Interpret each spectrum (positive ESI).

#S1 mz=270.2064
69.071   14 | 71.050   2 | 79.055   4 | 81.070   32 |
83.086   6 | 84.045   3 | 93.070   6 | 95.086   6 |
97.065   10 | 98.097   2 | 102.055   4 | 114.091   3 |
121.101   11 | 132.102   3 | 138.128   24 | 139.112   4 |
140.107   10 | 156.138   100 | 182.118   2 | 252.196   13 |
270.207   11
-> The ion is C15H28NO3+. tR 3.7 min.
Assigned peaks: 270.207 = C15H28NO3+ precursor; 252.196 = C15H26NO2+ (H2O lost); 156.138 = C9H18NO+; 140.107 = C8H14NO+; 139.112 = C9H15O+; 138.128 = C9H16N+; 121.101 = C9H13+; 97.065 = C6H9O+; 95.086 = C7H11+; 93.070 = C7H9+; 83.086 = C6H11+; 81.070 = C6H9+; 69.071 = C5H9+

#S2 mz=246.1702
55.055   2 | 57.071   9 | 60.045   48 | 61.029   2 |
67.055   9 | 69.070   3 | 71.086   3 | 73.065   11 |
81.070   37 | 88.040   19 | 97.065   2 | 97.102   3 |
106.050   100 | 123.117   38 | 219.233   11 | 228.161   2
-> The ion is C12H24NO4+. Class: Carboxylic acids and derivatives. tR 3.8 min.
Assigned peaks: 123.117 = C9H15+; 106.050 = C3H8NO3+; 88.040 = C3H6NO2+; 81.070 = C6H9+; 73.065 = C4H9O+; 67.055 = C5H7+; 60.045 = C2H6NO+; 57.071 = C4H9+

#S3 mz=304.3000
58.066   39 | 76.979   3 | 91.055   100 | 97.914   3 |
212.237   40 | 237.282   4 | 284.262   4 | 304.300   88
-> Benzododecinium, CCCCCCCCCCCC[N+](C)(C)Cc1ccccc1 or a close isomer (C21H38N, [M]+). Class: Benzene and substituted derivatives. tR 3.8 min.
Assigned peaks: 304.300 = C21H38N+ precursor; 212.237 = C14H30N+ (C7H8 lost); 91.055 = C7H7+; 58.066 = C3H8N+
Ranked candidates for C21H38N [M]+: 97% Benzododecinium, CCCCCCCCCCCC[N+](C)(C)Cc1ccccc1; 3% none of these

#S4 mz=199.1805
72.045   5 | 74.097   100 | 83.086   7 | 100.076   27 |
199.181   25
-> Ion C11H23N2O+, likely [M+H]+ of C11H22N2O; structure open. Class: Organic carbonic acids and derivatives. tR 3.8 min.
Assigned peaks: 199.181 = C11H23N2O+ precursor; 100.076 = C5H10NO+ (C6H13N lost); 83.086 = C6H11+; 74.097 = C4H12N+; 72.045 = C3H6NO+
Ranked candidates for C11H22N2O [M+H]+: 20% 3-cyclohexyl-1,1-diethylurea, CCN(CC)C(=O)NC1CCCCC1; 80% none of these

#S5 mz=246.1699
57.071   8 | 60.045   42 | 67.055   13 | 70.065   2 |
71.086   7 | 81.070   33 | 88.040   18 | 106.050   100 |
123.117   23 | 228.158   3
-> The ion is C12H24NO4+. Class: Carboxylic acids and derivatives. tR 3.8 min.
Assigned peaks: 123.117 = C9H15+; 106.050 = C3H8NO3+; 88.040 = C3H6NO2+; 81.070 = C6H9+; 71.086 = C5H11+; 67.055 = C5H7+; 60.045 = C2H6NO+; 57.071 = C4H9+

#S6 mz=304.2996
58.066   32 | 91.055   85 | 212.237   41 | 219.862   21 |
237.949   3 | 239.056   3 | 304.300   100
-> Benzododecinium, CCCCCCCCCCCC[N+](C)(C)Cc1ccccc1 or a close isomer (C21H38N, [M]+). Class: Benzene and substituted derivatives. tR 3.9 min.
Assigned peaks: 304.300 = C21H38N+ precursor; 212.237 = C14H30N+ (C7H8 lost); 91.055 = C7H7+; 58.066 = C3H8N+
Ranked candidates for C21H38N [M]+: 96% Benzododecinium, CCCCCCCCCCCC[N+](C)(C)Cc1ccccc1; 4% none of these

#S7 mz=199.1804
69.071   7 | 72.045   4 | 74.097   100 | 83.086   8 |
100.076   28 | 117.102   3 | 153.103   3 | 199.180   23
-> Ion C11H23N2O+, likely [M+H]+ of C11H22N2O; structure open. Class: Organic carbonic acids and derivatives. tR 3.9 min.
Assigned peaks: 199.180 = C11H23N2O+ precursor; 100.076 = C5H10NO+ (C6H13N lost); 83.086 = C6H11+; 74.097 = C4H12N+; 72.045 = C3H6NO+; 69.071 = C5H9+
Ranked candidates for C11H22N2O [M+H]+: 20% 3-cyclohexyl-1,1-diethylurea, CCN(CC)C(=O)NC1CCCCC1; 80% none of these

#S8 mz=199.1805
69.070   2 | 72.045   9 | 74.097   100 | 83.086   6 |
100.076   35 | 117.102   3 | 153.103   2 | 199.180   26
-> Ion C11H23N2O+, likely [M+H]+ of C11H22N2O; structure open. Class: Organic carbonic acids and derivatives. tR 4.0 min.
Assigned peaks: 199.180 = C11H23N2O+ precursor; 100.076 = C5H10NO+ (C6H13N lost); 83.086 = C6H11+; 74.097 = C4H12N+; 72.045 = C3H6NO+
Ranked candidates for C11H22N2O [M+H]+: 20% 3-cyclohexyl-1,1-diethylurea, CCN(CC)C(=O)NC1CCCCC1; 80% none of these

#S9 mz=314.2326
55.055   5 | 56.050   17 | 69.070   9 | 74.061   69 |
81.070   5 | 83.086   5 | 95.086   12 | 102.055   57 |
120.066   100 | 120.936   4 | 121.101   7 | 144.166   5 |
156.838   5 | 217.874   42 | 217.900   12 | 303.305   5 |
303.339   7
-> The ion is C17H32NO4+. tR 4.0 min.
Assigned peaks: 121.101 = C9H13+; 120.066 = C4H10NO3+; 102.055 = C4H8NO2+; 95.086 = C7H11+; 83.086 = C6H11+; 81.070 = C6H9+; 74.061 = C3H8NO+; 69.070 = C5H9+; 56.050 = C3H6N+; 55.055 = C4H7+

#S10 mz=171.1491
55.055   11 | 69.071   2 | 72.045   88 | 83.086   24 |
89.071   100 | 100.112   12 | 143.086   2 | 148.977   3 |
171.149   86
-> Ion C9H19N2O+, likely [M+H]+ of C9H18N2O; structure open. tR 4.1 min.
Assigned peaks: 171.149 = C9H19N2O+ precursor; 100.112 = C6H14N+ (C3H5NO lost); 89.071 = C3H9N2O+ (C6H10 lost); 83.086 = C6H11+ (C3H8N2O lost); 72.045 = C3H6NO+ (C6H13N lost); 55.055 = C4H7+
Ranked candidates for C9H18N2O [M+H]+: 28% 3-Cyclohexyl-1,1-dimethylurea, CN(C)C(=O)NC1CCCCC1; 72% none of these

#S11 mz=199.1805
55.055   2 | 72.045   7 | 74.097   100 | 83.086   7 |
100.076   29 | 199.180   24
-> Ion C11H23N2O+, likely [M+H]+ of C11H22N2O; structure open. Class: Organic carbonic acids and derivatives. tR 4.1 min.
Assigned peaks: 199.180 = C11H23N2O+ precursor; 100.076 = C5H10NO+ (C6H13N lost); 83.086 = C6H11+; 74.097 = C4H12N+; 72.045 = C3H6NO+
Ranked candidates for C11H22N2O [M+H]+: 20% 3-cyclohexyl-1,1-diethylurea, CCN(CC)C(=O)NC1CCCCC1; 80% none of these

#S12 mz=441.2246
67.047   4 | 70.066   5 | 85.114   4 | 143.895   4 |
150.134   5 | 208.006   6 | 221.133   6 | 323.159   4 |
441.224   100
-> Unassigned. tR 4.1 min.

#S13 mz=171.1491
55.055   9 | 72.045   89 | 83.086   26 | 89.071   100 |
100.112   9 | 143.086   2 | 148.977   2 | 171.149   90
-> Ion C9H19N2O+, likely [M+H]+ of C9H18N2O; structure open. tR 4.2 min.
Assigned peaks: 171.149 = C9H19N2O+ precursor; 100.112 = C6H14N+ (C3H5NO lost); 89.071 = C3H9N2O+ (C6H10 lost); 83.086 = C6H11+ (C3H8N2O lost); 72.045 = C3H6NO+ (C6H13N lost); 55.055 = C4H7+
Ranked candidates for C9H18N2O [M+H]+: 28% 3-Cyclohexyl-1,1-dimethylurea, CN(C)C(=O)NC1CCCCC1; 72% none of these

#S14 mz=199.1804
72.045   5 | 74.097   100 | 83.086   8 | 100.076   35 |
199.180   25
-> Ion C11H23N2O+, likely [M+H]+ of C11H22N2O; structure open. tR 4.2 min.
Assigned peaks: 199.180 = C11H23N2O+ precursor; 100.076 = C5H10NO+ (C6H13N lost); 83.086 = C6H11+; 74.097 = C4H12N+; 72.045 = C3H6NO+
Ranked candidates for C11H22N2O [M+H]+: 20% 3-cyclohexyl-1,1-diethylurea, CCN(CC)C(=O)NC1CCCCC1; 80% none of these

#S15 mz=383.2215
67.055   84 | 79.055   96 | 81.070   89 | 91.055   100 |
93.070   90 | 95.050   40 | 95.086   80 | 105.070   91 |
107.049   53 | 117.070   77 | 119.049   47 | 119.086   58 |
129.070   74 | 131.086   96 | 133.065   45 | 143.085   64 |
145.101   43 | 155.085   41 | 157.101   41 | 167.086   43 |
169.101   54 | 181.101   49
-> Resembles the [M+H-2H2O]+ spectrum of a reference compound (CC1CC(O)C2(CO)C(CO)=CCCC2C12CC(c1ccoc1)OC2=O, m/z 327.1591); the precursor differs by +C4H8. That gives C24H31O4+. Treat the relationship as a lead only. tR 4.2 min.
Assigned peaks: 181.101 = C14H13+; 169.101 = C13H13+; 167.086 = C13H11+; 157.101 = C12H13+; 155.085 = C12H11+; 145.101 = C11H13+; 143.085 = C11H11+; 133.065 = C9H9O+; 131.086 = C10H11+; 129.070 = C10H9+; 119.086 = C9H11+; 117.070 = C9H9+; 105.070 = C8H9+; 95.050 = C6H7O+; 93.070 = C7H9+; 91.055 = C7H7+; 81.070 = C6H9+; 79.055 = C6H7+; 67.055 = C5H7+

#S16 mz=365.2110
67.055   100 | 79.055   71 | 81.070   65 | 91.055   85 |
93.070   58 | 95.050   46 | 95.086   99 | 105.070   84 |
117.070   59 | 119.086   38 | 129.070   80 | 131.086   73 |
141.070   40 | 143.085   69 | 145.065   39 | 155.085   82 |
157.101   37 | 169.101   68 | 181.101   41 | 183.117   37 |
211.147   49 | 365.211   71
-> The ion is C24H29O3+. tR 4.2 min.
Assigned peaks: 365.211 = C24H29O3+ precursor; 211.147 = C16H19+; 183.117 = C14H15+; 181.101 = C14H13+; 169.101 = C13H13+; 157.101 = C12H13+; 155.085 = C12H11+; 145.065 = C10H9O+; 143.085 = C11H11+; 141.070 = C11H9+; 131.086 = C10H11+; 129.070 = C10H9+; 119.086 = C9H11+; 117.070 = C9H9+; 105.070 = C8H9+; 95.086 = C7H11+; 95.050 = C6H7O+; 93.070 = C7H9+; 91.055 = C7H7+; 81.070 = C6H9+; 79.055 = C6H7+; 67.055 = C5H7+

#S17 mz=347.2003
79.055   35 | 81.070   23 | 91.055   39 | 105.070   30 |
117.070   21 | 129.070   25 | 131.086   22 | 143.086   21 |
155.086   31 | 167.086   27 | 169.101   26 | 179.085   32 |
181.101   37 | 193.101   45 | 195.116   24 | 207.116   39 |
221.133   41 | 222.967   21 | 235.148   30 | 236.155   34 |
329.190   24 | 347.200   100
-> The ion is C24H27O2+. tR 4.2 min.
Assigned peaks: 347.200 = C24H27O2+ precursor; 329.190 = C24H25O+ (H2O lost); 235.148 = C18H19+; 221.133 = C17H17+; 207.116 = C16H15+; 195.116 = C15H15+; 193.101 = C15H13+; 181.101 = C14H13+; 179.085 = C14H11+; 169.101 = C13H13+; 167.086 = C13H11+; 155.086 = C12H11+; 143.086 = C11H11+; 131.086 = C10H11+; 129.070 = C10H9+; 117.070 = C9H9+; 105.070 = C8H9+; 91.055 = C7H7+; 81.070 = C6H9+; 79.055 = C6H7+

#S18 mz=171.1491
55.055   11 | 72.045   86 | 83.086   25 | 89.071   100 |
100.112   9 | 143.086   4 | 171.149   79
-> Ion C9H19N2O+, likely [M+H]+ of C9H18N2O; structure open. tR 4.2 min.
Assigned peaks: 171.149 = C9H19N2O+ precursor; 100.112 = C6H14N+ (C3H5NO lost); 89.071 = C3H9N2O+ (C6H10 lost); 83.086 = C6H11+ (C3H8N2O lost); 72.045 = C3H6NO+ (C6H13N lost); 55.055 = C4H7+
Ranked candidates for C9H18N2O [M+H]+: 28% 3-Cyclohexyl-1,1-dimethylurea, CN(C)C(=O)NC1CCCCC1; 72% none of these

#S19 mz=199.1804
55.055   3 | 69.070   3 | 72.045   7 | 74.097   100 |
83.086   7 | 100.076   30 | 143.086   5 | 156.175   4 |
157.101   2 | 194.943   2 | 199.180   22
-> Ion C11H23N2O+, likely [M+H]+ of C11H22N2O; structure open. Class: Organic carbonic acids and derivatives. tR 4.2 min.
Assigned peaks: 199.180 = C11H23N2O+ precursor; 156.175 = C10H22N+ (HNCO lost); 100.076 = C5H10NO+ (C6H13N lost); 83.086 = C6H11+; 74.097 = C4H12N+; 72.045 = C3H6NO+
Ranked candidates for C11H22N2O [M+H]+: 20% 3-cyclohexyl-1,1-diethylurea, CCN(CC)C(=O)NC1CCCCC1; 80% none of these

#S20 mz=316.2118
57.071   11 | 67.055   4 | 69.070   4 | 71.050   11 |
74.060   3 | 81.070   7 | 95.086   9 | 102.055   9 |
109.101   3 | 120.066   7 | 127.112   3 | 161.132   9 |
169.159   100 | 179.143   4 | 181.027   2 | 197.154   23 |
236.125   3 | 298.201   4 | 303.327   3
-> The ion is C16H30NO5+. tR 4.3 min.
Assigned peaks: 197.154 = C12H21O2+; 169.159 = C11H21O+; 161.132 = C12H17+; 120.066 = C4H10NO3+; 102.055 = C4H8NO2+; 95.086 = C7H11+; 81.070 = C6H9+; 71.050 = C4H7O+; 69.070 = C5H9+; 57.071 = C4H9+

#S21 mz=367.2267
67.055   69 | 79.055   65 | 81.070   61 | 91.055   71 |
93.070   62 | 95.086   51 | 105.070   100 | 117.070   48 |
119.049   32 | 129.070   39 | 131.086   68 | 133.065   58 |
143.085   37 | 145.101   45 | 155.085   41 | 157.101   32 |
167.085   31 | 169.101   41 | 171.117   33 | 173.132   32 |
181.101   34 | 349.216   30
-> The ion is C24H31O3+. tR 4.3 min.
Assigned peaks: 349.216 = C24H29O2+ (H2O lost); 181.101 = C14H13+; 173.132 = C13H17+; 171.117 = C13H15+; 169.101 = C13H13+; 167.085 = C13H11+; 157.101 = C12H13+; 155.085 = C12H11+; 145.101 = C11H13+; 143.085 = C11H11+; 133.065 = C9H9O+; 131.086 = C10H11+; 129.070 = C10H9+; 119.049 = C8H7O+; 117.070 = C9H9+; 105.070 = C8H9+; 95.086 = C7H11+; 93.070 = C7H9+; 91.055 = C7H7+; 81.070 = C6H9+; 79.055 = C6H7+; 67.055 = C5H7+

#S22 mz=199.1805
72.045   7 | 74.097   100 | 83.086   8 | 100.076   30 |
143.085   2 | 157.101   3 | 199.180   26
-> Ion C11H23N2O+, likely [M+H]+ of C11H22N2O; structure open. Class: Organic carbonic acids and derivatives. tR 4.5 min.
Assigned peaks: 199.180 = C11H23N2O+ precursor; 100.076 = C5H10NO+ (C6H13N lost); 83.086 = C6H11+; 74.097 = C4H12N+; 72.045 = C3H6NO+
Ranked candidates for C11H22N2O [M+H]+: 20% 3-cyclohexyl-1,1-diethylurea, CCN(CC)C(=O)NC1CCCCC1; 80% none of these

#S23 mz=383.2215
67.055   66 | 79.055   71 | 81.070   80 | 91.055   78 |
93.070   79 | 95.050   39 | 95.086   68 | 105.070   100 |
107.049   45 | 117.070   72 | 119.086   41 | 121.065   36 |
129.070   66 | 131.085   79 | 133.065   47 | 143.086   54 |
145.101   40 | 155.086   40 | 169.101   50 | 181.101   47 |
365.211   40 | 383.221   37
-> The ion is C24H31O4+. tR 4.5 min.
Assigned peaks: 383.221 = C24H31O4+ precursor; 365.211 = C24H29O3+ (H2O lost); 181.101 = C14H13+; 169.101 = C13H13+; 155.086 = C12H11+; 145.101 = C11H13+; 143.086 = C11H11+; 133.065 = C9H9O+; 131.085 = C10H11+; 129.070 = C10H9+; 121.065 = C8H9O+; 119.086 = C9H11+; 117.070 = C9H9+; 107.049 = C7H7O+; 105.070 = C8H9+; 95.086 = C7H11+; 95.050 = C6H7O+; 93.070 = C7H9+; 91.055 = C7H7+; 81.070 = C6H9+; 79.055 = C6H7+; 67.055 = C5H7+

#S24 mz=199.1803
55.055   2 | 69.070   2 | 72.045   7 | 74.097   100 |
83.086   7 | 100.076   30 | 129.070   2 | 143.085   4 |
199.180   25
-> Ion C11H23N2O+, likely [M+H]+ of C11H22N2O; structure open. Class: Organic carbonic acids and derivatives. tR 4.6 min.
Assigned peaks: 199.180 = C11H23N2O+ precursor; 100.076 = C5H10NO+ (C6H13N lost); 83.086 = C6H11+; 74.097 = C4H12N+; 72.045 = C3H6NO+
Ranked candidates for C11H22N2O [M+H]+: 20% 3-cyclohexyl-1,1-diethylurea, CCN(CC)C(=O)NC1CCCCC1; 80% none of these

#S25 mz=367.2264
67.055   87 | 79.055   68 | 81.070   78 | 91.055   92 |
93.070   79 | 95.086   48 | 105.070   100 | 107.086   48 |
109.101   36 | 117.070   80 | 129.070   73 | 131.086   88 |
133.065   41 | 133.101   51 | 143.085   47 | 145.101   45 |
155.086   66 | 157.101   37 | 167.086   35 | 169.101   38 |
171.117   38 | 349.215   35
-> The ion is C24H31O3+. tR 4.6 min.
Assigned peaks: 171.117 = C13H15+; 169.101 = C13H13+; 167.086 = C13H11+; 157.101 = C12H13+; 155.086 = C12H11+; 145.101 = C11H13+; 143.085 = C11H11+; 133.101 = C10H13+; 133.065 = C9H9O+; 131.086 = C10H11+; 129.070 = C10H9+; 117.070 = C9H9+; 109.101 = C8H13+; 107.086 = C8H11+; 105.070 = C8H9+; 95.086 = C7H11+; 93.070 = C7H9+; 91.055 = C7H7+; 81.070 = C6H9+; 79.055 = C6H7+; 67.055 = C5H7+

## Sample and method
Organisms in the study include: Botrytis cinerea, Bacillus subtilis
Mass spectrometer: Q Exactive HF
Sample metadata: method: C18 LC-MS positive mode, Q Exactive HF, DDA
Dataset: Botrytis-Bacillus - Interaction
Keywords: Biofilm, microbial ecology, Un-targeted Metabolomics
